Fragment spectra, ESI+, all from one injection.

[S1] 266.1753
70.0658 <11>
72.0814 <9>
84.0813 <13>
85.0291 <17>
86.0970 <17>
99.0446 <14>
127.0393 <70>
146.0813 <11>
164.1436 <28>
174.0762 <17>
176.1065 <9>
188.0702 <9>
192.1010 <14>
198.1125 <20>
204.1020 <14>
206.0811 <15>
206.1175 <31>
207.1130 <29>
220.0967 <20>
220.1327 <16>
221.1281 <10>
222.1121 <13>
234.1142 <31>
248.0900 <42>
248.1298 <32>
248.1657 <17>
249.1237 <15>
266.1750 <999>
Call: Ion formula C15H24NO3+; adduct and structure open. (p = 0.93). Retention time: 142 s.
Annotated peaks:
  m/z 70.0658 C4H8N+
  m/z 72.0814 C4H10N+
  m/z 84.0813 C5H10N+
  m/z 85.0291 C4H5O2+
  m/z 86.0970 C5H12N+
  m/z 99.0446 C5H7O2+
  m/z 127.0393 C6H7O3+
  m/z 146.0813 C6H12NO3+
  m/z 164.1436 C11H18N+
  m/z 198.1125 C10H16NO3+ loss of C5H8
  m/z 204.1020 C12H14NO2+ loss of C3H10O
  m/z 206.1175 C12H16NO2+ loss of C3H8O
  m/z 248.1657 C15H22NO2+ loss of H2O
  m/z 266.1750 precursor

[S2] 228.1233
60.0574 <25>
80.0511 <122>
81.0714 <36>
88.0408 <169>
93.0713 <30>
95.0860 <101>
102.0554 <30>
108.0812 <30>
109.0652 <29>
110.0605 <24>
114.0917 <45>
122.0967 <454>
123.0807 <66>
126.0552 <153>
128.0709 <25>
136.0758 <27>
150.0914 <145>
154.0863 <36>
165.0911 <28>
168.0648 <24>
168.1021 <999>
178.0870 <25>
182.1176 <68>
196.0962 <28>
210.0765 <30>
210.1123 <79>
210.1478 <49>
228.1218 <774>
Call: No confident match or formula. Retention time: 143 s.

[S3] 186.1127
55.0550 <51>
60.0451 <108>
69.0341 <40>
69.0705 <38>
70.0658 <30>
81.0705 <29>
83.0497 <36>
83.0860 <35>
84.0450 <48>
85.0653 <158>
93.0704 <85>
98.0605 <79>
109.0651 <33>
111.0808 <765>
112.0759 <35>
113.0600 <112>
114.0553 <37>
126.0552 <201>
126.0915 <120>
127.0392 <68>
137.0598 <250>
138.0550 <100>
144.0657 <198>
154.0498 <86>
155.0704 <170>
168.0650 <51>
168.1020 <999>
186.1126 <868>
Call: Ion formula C9H16NO3+; adduct and structure open. (p = 0.99). Retention time: 145 s.
Annotated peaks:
  m/z 55.0550 C4H7+
  m/z 60.0451 C2H6NO+
  m/z 69.0341 C4H5O+
  m/z 84.0450 C4H6NO+
  m/z 85.0653 C5H9O+
  m/z 93.0704 C7H9+ loss of C2H7NO3
  m/z 98.0605 C5H8NO+ loss of C4H8O2
  m/z 111.0808 C7H11O+ loss of C2H5NO2
  m/z 113.0600 C6H9O2+ loss of C3H7NO
  m/z 126.0552 C6H8NO2+ loss of C3H8O
  m/z 126.0915 C7H12NO+ loss of C2H4O2
  m/z 127.0392 C6H7O3+ loss of C3H9N
  m/z 137.0598 C8H9O2+ loss of CH7NO
  m/z 138.0550 C7H8NO2+ loss of C2H8O
  m/z 144.0657 C6H10NO3+ loss of C3H6
  m/z 155.0704 C8H11O3+ loss of CH5N
  m/z 168.1020 C9H14NO2+ loss of H2O
  m/z 186.1126 precursor

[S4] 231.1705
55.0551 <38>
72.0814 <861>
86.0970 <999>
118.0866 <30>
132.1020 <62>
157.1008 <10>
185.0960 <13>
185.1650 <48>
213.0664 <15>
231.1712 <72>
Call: Formula C11H22N2O3, ion [M+H]+. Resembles ValylIsoleucine (CCC(C)C(NC(=O)C(N)C(C)C)C(=O)O) but not peak for peak; possibly an isomer. The spectrum does not separate it from Leucylvaline (CC(C)CC(N)C(=O)NC(C(=O)O)C(C)C). Retention time: 147 s.
Annotated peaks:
  m/z 55.0551 C4H7+
  m/z 72.0814 C4H10N+
  m/z 86.0970 C5H12N+
  m/z 132.1020 C6H14NO2+ loss of C5H9NO
  m/z 185.1650 C10H21N2O+ loss of CH2O2
  m/z 231.1712 precursor

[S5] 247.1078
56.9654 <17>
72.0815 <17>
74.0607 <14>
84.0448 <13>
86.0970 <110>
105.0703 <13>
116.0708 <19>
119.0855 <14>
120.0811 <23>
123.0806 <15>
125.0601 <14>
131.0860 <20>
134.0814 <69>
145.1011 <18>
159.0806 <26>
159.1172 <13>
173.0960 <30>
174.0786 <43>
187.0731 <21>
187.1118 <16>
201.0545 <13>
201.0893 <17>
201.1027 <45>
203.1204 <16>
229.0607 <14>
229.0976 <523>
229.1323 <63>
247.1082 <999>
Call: Ion formula C13H15N2O3+; adduct and structure open. (p = 1.00). Retention time: 151 s.
Annotated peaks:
  m/z 120.0811 C8H10N+
  m/z 159.0806 C11H11O+ loss of C2H4N2O2
  m/z 173.0960 C12H13O+ loss of CH2N2O2
  m/z 201.1027 C12H13N2O+ loss of CH2O2
  m/z 229.0976 C13H13N2O2+ loss of H2O
  m/z 247.1082 precursor

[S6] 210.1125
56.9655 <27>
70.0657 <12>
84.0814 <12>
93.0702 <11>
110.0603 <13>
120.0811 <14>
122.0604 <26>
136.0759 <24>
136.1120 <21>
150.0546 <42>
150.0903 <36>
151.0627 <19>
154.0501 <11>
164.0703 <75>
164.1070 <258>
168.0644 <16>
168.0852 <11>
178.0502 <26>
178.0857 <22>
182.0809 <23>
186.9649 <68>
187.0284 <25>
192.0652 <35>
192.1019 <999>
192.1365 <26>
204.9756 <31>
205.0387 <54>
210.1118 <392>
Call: Likely formula C11H15NO3 ([M+H]+, ion C11H16NO3+). (p = 0.94). Retention time: 152 s.
Annotated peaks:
  m/z 150.0546 C8H8NO2+ loss of C3H8O
  m/z 164.0703 C9H10NO2+ loss of C2H6O
  m/z 164.1070 C10H14NO+ loss of CH2O2
  m/z 192.1019 C11H14NO2+ loss of H2O
  m/z 210.1118 precursor

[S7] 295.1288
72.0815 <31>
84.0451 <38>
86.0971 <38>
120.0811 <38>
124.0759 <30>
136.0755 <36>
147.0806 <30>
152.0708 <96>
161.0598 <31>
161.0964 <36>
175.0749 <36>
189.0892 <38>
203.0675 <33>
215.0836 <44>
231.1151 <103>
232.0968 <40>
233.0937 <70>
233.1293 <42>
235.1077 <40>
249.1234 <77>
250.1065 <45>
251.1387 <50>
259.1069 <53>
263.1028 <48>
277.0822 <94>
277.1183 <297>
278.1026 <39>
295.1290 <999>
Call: Ion formula C14H19N2O5+; adduct and structure open. (p = 1.00). Retention time: 152 s.
Annotated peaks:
  m/z 72.0815 C4H10N+
  m/z 84.0451 C4H6NO+
  m/z 86.0971 C5H12N+
  m/z 120.0811 C8H10N+
  m/z 124.0759 C7H10NO+
  m/z 136.0755 C8H10NO+
  m/z 147.0806 C10H11O+
  m/z 152.0708 C8H10NO2+
  m/z 161.0598 C10H9O2+
  m/z 161.0964 C11H13O+
  m/z 203.0675 C7H11N2O5+ loss of C7H8
  m/z 232.0968 C13H14NO3+ loss of CH5NO2
  m/z 233.0937 C12H13N2O3+ loss of C2H6O2
  m/z 233.1293 C13H17N2O2+ loss of CH2O3
  m/z 235.1077 C12H15N2O3+ loss of C2H4O2
  m/z 249.1234 C13H17N2O3+ loss of CH2O2
  m/z 263.1028 C13H15N2O4+ loss of CH4O
  m/z 277.1183 C14H17N2O4+ loss of H2O
  m/z 278.1026 C14H16NO5+ loss of NH3
  m/z 295.1290 precursor

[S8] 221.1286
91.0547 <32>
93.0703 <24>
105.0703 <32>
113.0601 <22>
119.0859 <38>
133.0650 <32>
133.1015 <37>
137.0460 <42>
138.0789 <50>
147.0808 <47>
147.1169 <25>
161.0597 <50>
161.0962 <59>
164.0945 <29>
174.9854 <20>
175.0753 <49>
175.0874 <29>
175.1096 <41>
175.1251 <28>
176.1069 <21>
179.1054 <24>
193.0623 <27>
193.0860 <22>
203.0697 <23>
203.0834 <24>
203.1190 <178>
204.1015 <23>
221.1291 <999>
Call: Ion formula C12H17N2O2+; adduct and structure open. (p = 0.98). Retention time: 156 s.
Annotated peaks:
  m/z 91.0547 C7H7+
  m/z 93.0703 C7H9+
  m/z 105.0703 C8H9+
  m/z 113.0601 C6H9O2+
  m/z 119.0859 C9H11+
  m/z 133.0650 C9H9O+ loss of C3H8N2O
  m/z 133.1015 C10H13+ loss of C2H4N2O2
  m/z 138.0789 C7H10N2O+•
  m/z 147.0808 C10H11O+ loss of C2H6N2O
  m/z 147.1169 C11H15+ loss of CH2N2O2
  m/z 161.0597 C10H9O2+ loss of C2H8N2
  m/z 161.0962 C11H13O+ loss of CH4N2O
  m/z 164.0945 C9H12N2O+•
  m/z 175.0753 C11H11O2+ loss of CH6N2
  m/z 175.0874 C10H11N2O+ loss of C2H6O
  m/z 176.1069 C11H14NO+ loss of CH3NO
  m/z 203.1190 C12H15N2O+ loss of H2O
  m/z 221.1291 precursor

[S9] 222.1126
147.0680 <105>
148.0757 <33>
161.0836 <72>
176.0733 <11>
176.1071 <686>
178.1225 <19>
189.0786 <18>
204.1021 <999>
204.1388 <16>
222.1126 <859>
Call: Likely formula C12H15NO3 ([M+H]+, ion C12H16NO3+). (p = 0.92). Retention time: 156 s.
Annotated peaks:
  m/z 147.0680 C9H9NO+•
  m/z 176.1071 C11H14NO+ loss of CH2O2
  m/z 204.1021 C12H14NO2+ loss of H2O
  m/z 222.1126 precursor

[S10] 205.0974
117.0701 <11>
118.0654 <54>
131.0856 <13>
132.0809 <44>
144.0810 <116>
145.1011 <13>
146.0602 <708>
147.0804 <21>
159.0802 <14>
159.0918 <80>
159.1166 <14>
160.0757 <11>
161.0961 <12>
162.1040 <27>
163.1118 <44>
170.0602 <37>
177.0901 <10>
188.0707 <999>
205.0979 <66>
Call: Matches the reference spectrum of Tryptophan. Formula C11H12N2O2, ion [M+H]+, structure NC(Cc1c[nH]c2ccccc12)C(=O)O. Ambiguous: O=C(O)CNCc1c[nH]c2ccccc12 fits too. Compound class: Organoheterocyclic compounds / Indoles and derivatives. Retention time: 157 s.
Annotated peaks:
  m/z 118.0654 C8H8N+ loss of C3H5NO2
  m/z 132.0809 C9H10N+ loss of C2H3NO2
  m/z 144.0810 C10H10N+ loss of CH3NO2
  m/z 146.0602 C9H8NO+ loss of C2H5NO
  m/z 159.0918 C10H11N2+ loss of CH2O2
  m/z 160.0757 C10H10NO+ loss of CH3NO
  m/z 170.0602 C11H8NO+ loss of H2O + NH3
  m/z 188.0707 C11H10NO2+ loss of NH3
  m/z 205.0979 precursor

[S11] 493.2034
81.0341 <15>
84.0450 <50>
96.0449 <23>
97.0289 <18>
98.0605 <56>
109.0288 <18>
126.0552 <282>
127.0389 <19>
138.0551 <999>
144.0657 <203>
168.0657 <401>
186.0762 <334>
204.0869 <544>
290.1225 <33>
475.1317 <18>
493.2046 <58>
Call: Likely formula C20H32N2O12 ([M+H]+, ion C20H33N2O12+). Class: Organooxygen compounds. (p = 0.93). Retention time: 158 s.
Annotated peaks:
  m/z 84.0450 C4H6NO+
  m/z 98.0605 C5H8NO+
  m/z 126.0552 C6H8NO2+
  m/z 138.0551 C7H8NO2+
  m/z 144.0657 C6H10NO3+
  m/z 168.0657 C8H10NO3+
  m/z 186.0762 C8H12NO4+
  m/z 204.0869 C8H14NO5+
  m/z 493.2046 precursor

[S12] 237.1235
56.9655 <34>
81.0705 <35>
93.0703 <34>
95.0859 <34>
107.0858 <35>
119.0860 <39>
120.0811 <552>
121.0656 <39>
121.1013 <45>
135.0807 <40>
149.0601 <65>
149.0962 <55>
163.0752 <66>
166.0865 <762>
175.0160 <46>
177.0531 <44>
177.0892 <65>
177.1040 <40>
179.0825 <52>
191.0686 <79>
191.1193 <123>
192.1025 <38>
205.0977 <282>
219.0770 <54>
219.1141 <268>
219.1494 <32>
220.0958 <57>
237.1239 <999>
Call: Ion formula C12H17N2O3+; adduct and structure open. (p = 1.00). Retention time: 158 s.
Annotated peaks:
  m/z 81.0705 C6H9+
  m/z 93.0703 C7H9+
  m/z 95.0859 C7H11+
  m/z 107.0858 C8H11+
  m/z 119.0860 C9H11+
  m/z 120.0811 C8H10N+
  m/z 121.0656 C8H9O+
  m/z 121.1013 C9H13+
  m/z 135.0807 C9H11O+
  m/z 149.0601 C9H9O2+ loss of C3H8N2O
  m/z 149.0962 C10H13O+ loss of C2H4N2O2
  m/z 163.0752 C10H11O2+ loss of C2H6N2O
  m/z 166.0865 C9H12NO2+ loss of C3H5NO
  m/z 179.0825 C9H11N2O2+ loss of C3H6O
  m/z 191.1193 C11H15N2O+ loss of CH2O2
  m/z 192.1025 C11H14NO2+ loss of CH3NO
  m/z 205.0977 C11H13N2O2+ loss of CH4O
  m/z 219.1141 C12H15N2O2+ loss of H2O
  m/z 237.1239 precursor

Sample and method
Source given for the study: environmental samples
Preparation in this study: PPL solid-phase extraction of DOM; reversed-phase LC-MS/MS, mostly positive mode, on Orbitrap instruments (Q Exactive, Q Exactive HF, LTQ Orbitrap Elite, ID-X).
Sample: material: algae extract 5% in marine DOM; method: laboratory 7; extract: PPL solid-phase extraction
Data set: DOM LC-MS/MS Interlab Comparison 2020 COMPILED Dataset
